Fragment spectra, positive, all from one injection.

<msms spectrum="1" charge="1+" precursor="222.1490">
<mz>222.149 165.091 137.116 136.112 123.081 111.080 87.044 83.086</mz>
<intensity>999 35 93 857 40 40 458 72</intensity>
<annotation>"C13H20NO2+ precursor" "C10H13O2+ (C3H7N lost)" "" "C9H14N+ (C4H6O2 lost)" "" "C7H11O+" "C4H7O2+" "C6H11+"</annotation>
</msms>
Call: Ion formula C13H20NO2+; adduct and structure open. Confidence 1.00. It comes off at 1.6 min.

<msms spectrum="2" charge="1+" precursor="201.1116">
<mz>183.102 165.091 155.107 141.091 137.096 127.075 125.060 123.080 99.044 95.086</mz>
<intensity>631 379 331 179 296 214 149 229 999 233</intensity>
<annotation>"C10H15O3+ (H2O lost)" "C10H13O2+ (2 H2O lost)" "C9H15O2+ (CH2O2 lost)" "C8H13O2+ (C2H4O2 lost)" "C9H13O+ (CH2O2 + H2O lost)" "C7H11O2+ (C3H6O2 lost)" "C7H9O2+ (C3H8O2 lost)" "" "C5H7O2+" "C7H11+"</annotation>
</msms>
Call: Ion C10H17O4+, likely [M+H]+ of C10H16O4; structure open. Confidence 0.91. It comes off at 1.5 min.
Chance of each structure for C10H16O4 [M+H]+: 0.31 6,9-dioxo-decanoic acid, CC(=O)CCC(=O)CCCCC(=O)O; 0.69 not listed

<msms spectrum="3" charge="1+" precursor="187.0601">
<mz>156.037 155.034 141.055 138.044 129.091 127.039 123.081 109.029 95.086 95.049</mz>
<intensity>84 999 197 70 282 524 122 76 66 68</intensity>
<annotation>"" "C7H7O4+ (CH4O lost)" "C7H9O3+ (CH2O2 lost)" "" "" "C6H7O3+ (C2H4O2 lost)" "" "C6H5O2+ (C2H6O3 lost)" "" "C6H7O+ (C2H4O4 lost)"</annotation>
</msms>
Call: Ion C8H11O5+, likely [M+H]+ of C8H10O5; structure open. Confidence 0.94. It comes off at 1.4 min.
Chance of each structure for C8H10O5 [M+H]+: 0.14 methyl 2-(3-methoxy-5-oxo-2H-furan-2-yl)acetate, COC(=O)CC1OC(=O)C=C1OC; 0.03 methyl 4-methoxy-2-methyl-5-oxo-2H-furan-3-carboxylate, COC(=O)C1=C(OC)C(=O)OC1C; 0.83 not listed

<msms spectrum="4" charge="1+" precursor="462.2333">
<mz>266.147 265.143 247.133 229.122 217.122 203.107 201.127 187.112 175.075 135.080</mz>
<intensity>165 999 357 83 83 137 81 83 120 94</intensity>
<annotation>"" "C15H21O4+" "C15H19O3+" "C15H17O2+" "C14H17O2+" "C13H15O2+" "C14H17O+" "C13H15O+" "C11H11O2+" "C9H11O+"</annotation>
</msms>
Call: Ion C21H36NO10+, likely [M+NH4]+ of C21H32O10; structure open. Likely class: Prenol lipids. Confidence 0.99. It comes off at 1.5 min.
Chance of each structure for C21H32O10 [M+NH4]+: 0.28 dihydrophaseic acid 4-O-glucoside, CC(C=CC1(O)C2(C)COC1(C)CC(OC1OC(CO)C(O)C(O)C1O)C2)=CC(=O)O; 0.05 CC1C2(OC3OC(CO)C(O)C(O)C3O)CC34CC(=O)OC3(CC(O)C4C)C1(C)CO2; 0.67 not listed

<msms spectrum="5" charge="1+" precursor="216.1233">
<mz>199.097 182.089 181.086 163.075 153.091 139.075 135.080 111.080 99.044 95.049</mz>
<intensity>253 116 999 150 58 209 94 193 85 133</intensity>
<annotation>"C10H15O4+ (NH3 lost)" "" "C10H13O3+ (H2O + NH3 lost)" "C10H11O2+ (2 H2O + NH3 lost)" "C9H13O2+ (CH5NO2 lost)" "C8H11O2+ (C2H7NO2 lost)" "C9H11O+ (CH7NO3 lost)" "C7H11O+" "C5H7O2+" "C6H7O+"</annotation>
</msms>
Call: Ion C10H18NO4+, likely [M+NH4]+ of C10H14O4; structure open. Confidence 0.98. It comes off at 1.7 min.
Chance of each structure for C10H14O4 [M+NH4]+: 0.15 1-(2-methyl-5-oxooxolan-2-yl)pentane-1,4-dione, CC(=O)CCC(=O)C1(C)CCC(=O)O1; 0.03 5-methyl-5-[(5-oxooxolan-2-yl)methyl]oxolan-2-one, CC1(CC2CCC(=O)O2)CCC(=O)O1; 0.82 not listed

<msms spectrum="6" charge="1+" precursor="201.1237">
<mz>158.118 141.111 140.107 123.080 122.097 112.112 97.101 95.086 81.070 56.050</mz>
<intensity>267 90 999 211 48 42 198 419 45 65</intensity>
<annotation>"C8H16NO2+ (HNCO lost)" "" "C8H14NO+ (CH3NO2 lost)" "" "C8H12N+ (CH5NO3 lost)" "C7H14N+ (C2H3NO3 lost)" "C7H13+" "C7H11+" "C6H9+" "C3H6N+"</annotation>
</msms>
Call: Ion formula C9H17N2O3+; adduct and structure open. Confidence 1.00. It comes off at 1.5 min.

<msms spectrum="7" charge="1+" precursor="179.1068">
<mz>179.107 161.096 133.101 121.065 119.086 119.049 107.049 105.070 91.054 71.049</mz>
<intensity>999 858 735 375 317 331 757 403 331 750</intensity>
<annotation>"C11H15O2+ precursor" "C11H13O+ (H2O lost)" "C10H13+ (CH2O2 lost)" "C8H9O+ (C3H6O lost)" "C9H11+ (C2H4O2 lost)" "C8H7O+ (C3H8O lost)" "C7H7O+ (C4H8O lost)" "C8H9+ (C3H6O2 lost)" "C7H7+ (C4H8O2 lost)" "C4H7O+"</annotation>
</msms>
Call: Ion formula C11H15O2+; adduct and structure open. Confidence 1.00. It comes off at 1.5 min.

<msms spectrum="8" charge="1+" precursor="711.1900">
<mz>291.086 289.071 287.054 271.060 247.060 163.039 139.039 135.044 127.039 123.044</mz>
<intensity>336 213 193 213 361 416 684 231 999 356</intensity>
<annotation>"C15H15O6+" "C15H13O6+" "C15H11O6+" "C15H11O5+" "C13H11O5+" "C9H7O3+" "C7H7O3+" "C8H7O2+" "C6H7O3+" "C7H7O2+"</annotation>
</msms>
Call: Ion C35H35O16+, likely [M+H]+ of C35H34O16; structure open. Confidence 0.96. It comes off at 1.5 min.
Chance of each structure for C35H34O16 [M+H]+: 0.16 Oc1cc(O)c2c(c1)OC(c1ccc(O)c(O)c1)C(OC1OCC(O)C(O)C1O)C2c1c(O)cc(O)c2c1OC(c1ccc(O)c(O)c1)C(O)C2 (in silico); 0.06 Oc1cc(O)c2c(c1)OC(c1ccc(O)c(O)c1)C(O)C2c1c(OC2OCC(O)C(O)C2O)cc(O)c2c1OC(c1ccc(O)c(O)c1)C(O)C2; 0.78 not listed

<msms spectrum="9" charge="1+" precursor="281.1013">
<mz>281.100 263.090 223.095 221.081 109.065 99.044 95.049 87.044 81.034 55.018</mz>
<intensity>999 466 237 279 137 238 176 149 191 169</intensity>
<annotation>"C14H17O6+ precursor" "C14H15O5+ (H2O lost)" "" "C12H13O4+ (C2H4O2 lost)" "C7H9O+" "C5H7O2+" "C6H7O+" "C4H7O2+" "C5H5O+" "C3H3O+"</annotation>
</msms>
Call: Precursor ion composition C14H17O6+; no structure assigned. It comes off at 1.6 min.

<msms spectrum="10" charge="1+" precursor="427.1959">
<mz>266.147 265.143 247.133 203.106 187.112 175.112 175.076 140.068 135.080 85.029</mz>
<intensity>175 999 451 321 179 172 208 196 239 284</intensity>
<annotation>"" "C15H21O4+" "C15H19O3+" "" "C13H15O+" "" "C11H11O2+" "" "C9H11O+" "C4H5O2+"</annotation>
</msms>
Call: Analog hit: a known compound | CC(C=CC1(O)C2(C)COC1(C)CC(OC1OC(CO)C(O)C(O)C1O)C2)=CC(=O)O | [M+H]+ | delta -18.0106 | -H2O. 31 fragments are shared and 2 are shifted. That gives C21H31O9+. The formula is firmer than the structure. It comes off at 1.5 min.

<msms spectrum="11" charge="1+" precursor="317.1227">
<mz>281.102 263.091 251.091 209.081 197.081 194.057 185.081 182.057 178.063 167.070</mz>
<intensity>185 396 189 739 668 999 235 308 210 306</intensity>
<annotation>"C14H17O6+ (2 H2O lost)" "C14H15O5+ (3 H2O lost)" "C13H15O5+ (CH6O3 lost)" "C11H13O4+" "C10H13O4+" "C10H10O4+•" "C9H13O4+" "C9H10O4+•" "C10H10O3+•" "C9H11O3+"</annotation>
</msms>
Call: Ion C14H21O8+, likely [M+H]+ of C14H20O8; structure open. Confidence 0.97. It comes off at 1.6 min.

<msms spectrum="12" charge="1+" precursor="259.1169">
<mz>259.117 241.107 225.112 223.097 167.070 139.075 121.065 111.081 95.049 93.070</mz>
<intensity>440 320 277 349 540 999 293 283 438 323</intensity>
<annotation>"C12H19O6+ precursor" "C12H17O5+ (H2O lost)" "" "C12H15O4+ (2 H2O lost)" "C9H11O3+ (C3H8O3 lost)" "C8H11O2+" "C8H9O+" "C7H11O+" "C6H7O+" "C7H9+"</annotation>
</msms>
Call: Best formula C12H18O6 as [M+H]+; not identified further. It comes off at 1.6 min.

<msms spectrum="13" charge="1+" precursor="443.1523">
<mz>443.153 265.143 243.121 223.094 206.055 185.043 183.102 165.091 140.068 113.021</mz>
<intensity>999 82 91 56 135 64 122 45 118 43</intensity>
<annotation>"C18H28NaO11+ precursor" "" "C10H20NaO5+" "C10H16NaO4+" "C9H11NaO4+•" "C6H10NaO5+" "C10H15O3+" "C10H13O2+" "" "C3H6NaO3+"</annotation>
</msms>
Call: Ion C18H28NaO11+, likely [M+Na]+ of C18H28O11; structure open. Confidence 0.96. It comes off at 1.4 min.

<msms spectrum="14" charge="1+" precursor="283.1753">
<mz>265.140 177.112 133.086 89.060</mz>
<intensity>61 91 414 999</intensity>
<annotation>"" "C8H17O4+ (*CCOCCOCCOCCO)" "C6H13O3+ (*CCOCCOCCO)" "C4H9O2+ (*CCOCCO)"</annotation>
</msms>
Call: C12H26O7, seen as [M+H]+. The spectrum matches Hexaethylene glycol, OCCOCCOCCOCCOCCOCCO (MSI level 2). It comes off at 1.5 min.

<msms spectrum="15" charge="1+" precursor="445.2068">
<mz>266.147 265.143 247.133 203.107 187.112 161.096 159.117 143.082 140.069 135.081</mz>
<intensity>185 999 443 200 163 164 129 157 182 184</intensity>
<annotation>"" "C15H21O4+" "C15H19O3+" "" "C13H15O+" "C11H13O+" "C12H15+" "" "" "C9H11O+"</annotation>
</msms>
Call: C21H32O10, [M+H]+: CC(C=CC1(O)C2(C)COC1(C)CC(OC1OC(CO)C(O)C(O)C1O)C2)=CC(=O)O or an isomer (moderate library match). It comes off at 1.5 min.

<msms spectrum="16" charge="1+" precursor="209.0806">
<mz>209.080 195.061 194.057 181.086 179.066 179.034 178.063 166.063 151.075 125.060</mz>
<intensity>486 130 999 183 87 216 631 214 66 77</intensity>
<annotation>"C11H13O4+ precursor" "" "C10H10O4+•" "C10H13O3+ (CO lost)" "" "C9H7O4+ (C2H6 lost)" "C10H10O3+•" "C9H10O3+•" "C9H11O2+ (C2H2O2 lost)" "C7H9O2+ (C4H4O2 lost)"</annotation>
</msms>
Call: Tentative composition C11H13O4+. Confidence 0.88. It comes off at 1.6 min.

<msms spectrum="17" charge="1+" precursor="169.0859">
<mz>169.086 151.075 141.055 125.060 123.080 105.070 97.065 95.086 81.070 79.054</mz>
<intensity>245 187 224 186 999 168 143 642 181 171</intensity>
<annotation>"C9H13O3+ precursor" "C9H11O2+ (H2O lost)" "" "C7H9O2+ (C2H4O lost)" "" "C8H9+ (CH2O2 + H2O lost)" "C6H9O+ (C3H4O2 lost)" "C7H11+ (C2H2O3 lost)" "C6H9+ (C3H4O3 lost)" "C6H7+ (C3H6O3 lost)"</annotation>
</msms>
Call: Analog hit: Terrein | CCCC1CC(=O)C(=O)C1=O | [M+H]+ | delta +14.0157 | +CH2. (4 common, 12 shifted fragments) So [M+H]+ of C9H12O3. The scaffold is a hypothesis. It comes off at 1.7 min.

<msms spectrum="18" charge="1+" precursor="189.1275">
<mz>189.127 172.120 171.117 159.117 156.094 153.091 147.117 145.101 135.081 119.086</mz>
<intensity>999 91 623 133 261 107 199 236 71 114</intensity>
<annotation>"C13H17O+ precursor" "" "C13H15+ (H2O lost)" "C12H15+ (CH2O lost)" "C12H12+•" "" "C11H15+ (C2H2O lost)" "C11H13+ (C2H4O lost)" "C9H11O+ (C4H6 lost)" "C9H11+ (C4H6O lost)"</annotation>
</msms>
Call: Ion formula C13H17O+; adduct and structure open. Confidence 1.00. It comes off at 1.7 min.

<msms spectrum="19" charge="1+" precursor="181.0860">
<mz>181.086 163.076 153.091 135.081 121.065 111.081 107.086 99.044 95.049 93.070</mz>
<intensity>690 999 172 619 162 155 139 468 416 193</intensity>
<annotation>"C10H13O3+ precursor" "C10H11O2+ (H2O lost)" "C9H13O2+ (CO lost)" "C9H11O+ (CH2O2 lost)" "C8H9O+ (C2H4O2 lost)" "C7H11O+ (C3H2O2 lost)" "C8H11+ (C2H2O3 lost)" "C5H7O2+ (C5H6O lost)" "C6H7O+ (C4H6O2 lost)" "C7H9+ (C3H4O3 lost)"</annotation>
</msms>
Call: Ion formula C10H13O3+; adduct and structure open. Confidence 1.00. It comes off at 1.7 min.

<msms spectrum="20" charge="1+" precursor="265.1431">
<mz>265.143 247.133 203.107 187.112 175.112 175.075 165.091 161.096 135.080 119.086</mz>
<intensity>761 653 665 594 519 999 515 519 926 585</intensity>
<annotation>"C15H21O4+ precursor" "C15H19O3+ (H2O lost)" "C13H15O2+ (C2H6O2 lost)" "C13H15O+ (C2H6O3 lost)" "C12H15O+ (C3H6O3 lost)" "C11H11O2+ (C4H10O2 lost)" "C10H13O2+" "C11H13O+" "C9H11O+" "C9H11+"</annotation>
</msms>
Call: Ion formula C15H21O4+; adduct and structure open. Confidence 1.00. It comes off at 1.5 min.

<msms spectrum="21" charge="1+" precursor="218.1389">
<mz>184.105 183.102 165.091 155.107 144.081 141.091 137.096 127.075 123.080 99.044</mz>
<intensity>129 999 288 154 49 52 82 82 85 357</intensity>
<annotation>"" "C10H15O3+ (H2O + NH3 lost)" "C10H13O2+ (2 H2O + NH3 lost)" "C9H15O2+ (CH5NO2 lost)" "" "C8H13O2+ (C2H7NO2 lost)" "C9H13O+ (CH7NO3 lost)" "C7H11O2+ (C3H9NO2 lost)" "" "C5H7O2+"</annotation>
</msms>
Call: Ion C10H20NO4+, likely [M+NH4]+ of C10H16O4; structure open. Confidence 0.99. It comes off at 1.4 min.
Chance of each structure for C10H16O4 [M+NH4]+: 0.18 6,9-dioxo-decanoic acid, CC(=O)CCC(=O)CCCCC(=O)O; 0.82 not listed

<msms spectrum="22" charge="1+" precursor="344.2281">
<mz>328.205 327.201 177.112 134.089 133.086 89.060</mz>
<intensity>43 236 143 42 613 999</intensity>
<annotation>"" "C14H31O8+ (NH3 lost)" "C8H17O4+ (*CCOCCOCCOCCO)" "" "C6H13O3+ (*CCOCCOCCO)" "C4H9O2+ (*CCOCCO)"</annotation>
</msms>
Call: heptaethylene glycol, OCCOCCOCCOCCOCCOCCOCCO; C14H30O8, [M+NH4]+. No standard was run. Likely class: Organooxygen compounds. Confidence 0.96. It comes off at 1.7 min.
Chance of each structure for C14H30O8 [M+NH4]+: 0.96 heptaethylene glycol, OCCOCCOCCOCCOCCOCCOCCO; 0.04 not listed

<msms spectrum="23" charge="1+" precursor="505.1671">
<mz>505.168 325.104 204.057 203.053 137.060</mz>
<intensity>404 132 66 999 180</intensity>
<annotation>"C23H30NaO11+ precursor" "C17H18NaO5+" "" "C6H12NaO6+" "C8H9O2+"</annotation>
</msms>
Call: C23H30O11, [M+Na]+: Hovetrichoside A or an isomer (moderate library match). COc1cc(C(CO)C(OC2OC(CO)C(O)C(O)C2O)c2ccc(O)c(OC)c2)ccc1O. It comes off at 1.6 min.

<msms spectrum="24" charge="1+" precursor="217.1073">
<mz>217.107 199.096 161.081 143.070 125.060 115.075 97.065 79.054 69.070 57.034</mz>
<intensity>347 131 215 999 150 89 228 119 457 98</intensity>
<annotation>"C10H17O5+ precursor" "C10H15O4+ (H2O lost)" "C7H13O4+ (C3H4O lost)" "C7H11O3+ (C3H6O2 lost)" "C7H9O2+ (C3H8O3 lost)" "C6H11O2+" "C6H9O+" "C6H7+" "C5H9+" "C3H5O+"</annotation>
</msms>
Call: Tentative composition C10H17O5+. Confidence 0.59. It comes off at 1.6 min.

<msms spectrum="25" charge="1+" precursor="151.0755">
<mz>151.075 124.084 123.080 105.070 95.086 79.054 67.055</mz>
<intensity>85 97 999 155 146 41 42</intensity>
<annotation>"C9H11O2+ precursor" "" "" "C8H9+ (CH2O2 lost)" "C7H11+ (C2O2 lost)" "C6H7+ (C3H4O2 lost)" "C5H7+ (C4H4O2 lost)"</annotation>
</msms>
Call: Ion formula C9H11O2+; adduct and structure open. Confidence 1.00. It comes off at 1.7 min.

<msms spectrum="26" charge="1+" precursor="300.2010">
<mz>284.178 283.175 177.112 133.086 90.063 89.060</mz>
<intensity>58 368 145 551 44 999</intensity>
<annotation>"" "C12H27O7+ (NH3 lost)" "" "C6H13O3+ (*CCOCCOCCO)" "" "C4H9O2+ (*CCOCCO)"</annotation>
</msms>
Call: Hexaethylene glycol, OCCOCCOCCOCCOCCOCCO; C12H26O7, [M+NH4]+. No standard was run. Confidence 0.94. It comes off at 1.5 min.
Chance of each structure for C12H26O7 [M+NH4]+: 0.94 Hexaethylene glycol, OCCOCCOCCOCCOCCOCCO; 0.06 not listed

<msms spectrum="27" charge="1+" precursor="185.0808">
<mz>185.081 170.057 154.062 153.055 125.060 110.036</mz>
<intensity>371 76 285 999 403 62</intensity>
<annotation>"C9H13O4+ precursor" "" "C8H10O3+•" "C8H9O3+ (CH4O lost)" "C7H9O2+ (C2H4O2 lost)" ""</annotation>
</msms>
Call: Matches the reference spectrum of 3,4,5-Trimethoxyphenol. Formula C9H12O4, ion [M+H]+, structure COc1cc(O)cc(OC)c1OC. No standard was run, so an isomer is possible. It comes off at 1.6 min.

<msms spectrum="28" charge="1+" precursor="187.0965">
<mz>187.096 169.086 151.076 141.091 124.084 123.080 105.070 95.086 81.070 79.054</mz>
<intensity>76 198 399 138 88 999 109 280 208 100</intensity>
<annotation>"C9H15O4+ precursor" "C9H13O3+ (H2O lost)" "C9H11O2+ (2 H2O lost)" "C8H13O2+ (CH2O2 lost)" "" "" "C8H9+ (CH6O4 lost)" "C7H11+ (C2H4O4 lost)" "C6H9+" "C6H7+"</annotation>
</msms>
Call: Ion C9H15O4+, likely [M+H]+ of C9H14O4; structure open. Confidence 0.82. It comes off at 1.7 min.

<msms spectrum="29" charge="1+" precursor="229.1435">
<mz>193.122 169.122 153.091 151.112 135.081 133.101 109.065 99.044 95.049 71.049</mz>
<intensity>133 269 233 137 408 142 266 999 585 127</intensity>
<annotation>"C12H17O2+ (2 H2O lost)" "C10H17O2+ (C2H4O2 lost)" "C9H13O2+ (C3H8O2 lost)" "C10H15O+ (C2H6O3 lost)" "C9H11O+ (C3H10O3 lost)" "C10H13+ (C2H8O4 lost)" "C7H9O+" "C5H7O2+" "C6H7O+" "C4H7O+"</annotation>
</msms>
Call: Ion C12H21O4+, likely [M+H]+ of C12H20O4; structure open. Confidence 0.96. It comes off at 1.7 min.

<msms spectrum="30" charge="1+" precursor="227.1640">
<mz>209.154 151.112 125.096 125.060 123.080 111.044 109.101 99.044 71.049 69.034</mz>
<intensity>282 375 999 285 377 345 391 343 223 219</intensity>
<annotation>"C13H21O2+ (H2O lost)" "C10H15O+ (C3H8O2 lost)" "C8H13O+" "C7H9O2+" "" "C6H7O2+" "C8H13+" "C5H7O2+" "C4H7O+" "C4H5O+"</annotation>
</msms>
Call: Ion formula C13H23O3+; adduct and structure open. Confidence 1.00. It comes off at 1.5 min.

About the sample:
Sample origin: Homo sapiens
Instrument: Q Exactive
Study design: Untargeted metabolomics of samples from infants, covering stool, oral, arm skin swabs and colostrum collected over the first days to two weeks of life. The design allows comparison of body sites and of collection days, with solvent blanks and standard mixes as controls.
This injection: time: day 1; method: C18 reverse phase, positive ESI, Q Exactive; material: oral cavity swab; extract: ethanol-water (9:1)
Accession: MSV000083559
